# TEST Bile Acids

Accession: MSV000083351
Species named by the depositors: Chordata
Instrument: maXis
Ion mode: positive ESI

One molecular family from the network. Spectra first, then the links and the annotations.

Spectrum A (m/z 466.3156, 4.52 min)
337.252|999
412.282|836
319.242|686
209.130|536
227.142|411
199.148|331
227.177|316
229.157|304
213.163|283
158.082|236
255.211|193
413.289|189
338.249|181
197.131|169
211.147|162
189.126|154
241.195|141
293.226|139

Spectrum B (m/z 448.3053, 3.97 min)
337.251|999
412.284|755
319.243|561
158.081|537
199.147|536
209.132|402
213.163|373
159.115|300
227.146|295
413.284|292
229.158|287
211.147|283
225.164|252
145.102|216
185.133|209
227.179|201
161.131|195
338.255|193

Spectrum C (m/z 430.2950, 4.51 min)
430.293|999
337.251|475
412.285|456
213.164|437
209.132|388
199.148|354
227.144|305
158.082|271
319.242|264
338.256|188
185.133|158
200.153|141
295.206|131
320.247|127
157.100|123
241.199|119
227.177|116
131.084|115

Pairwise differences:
B vs C: delta m/z 18.010, +H2O
A vs C: delta m/z 36.021, +H4O2

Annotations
C: C26H43NO6, seen as [M+H-2H2O]+. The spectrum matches glycocholic acid, CC(CCC(=O)NCC(=O)O)C1CCC2C3C(O)CC4CC(O)CCC4(C)C3CC(O)C12C (MSI level 2). Belongs to Lipids and lipid-like molecules > Steroids and steroid derivatives.
B: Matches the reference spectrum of glycocholic acid. Formula C26H43NO6, ion [M+H-H2O]+, structure OC1CC2C(C(O)CC3CC(O)CCC32C)C2CCC(C(C)CCC(=O)NCC(=O)O)C12C. Regioisomers cannot be ruled out by MS2. Belongs to Lipids and lipid-like molecules / Steroids and steroid derivatives.
A: Tentative: glycocholic acid (C26H43NO6, [M+H]+), CC(CCC(=O)NCC(=O)O)C1CCC2C3C(O)CC4CC(O)CCC4(C)C3CC(O)C12C, or a close isomer. Could also be glycohyocholic acid (CC(CCC(=O)NCC(=O)O)C1CCC2C3C(O)C(O)C4CC(O)CCC4(C)C3CCC12C). Belongs to Lipids and lipid-like molecules > Steroids and steroid derivatives.
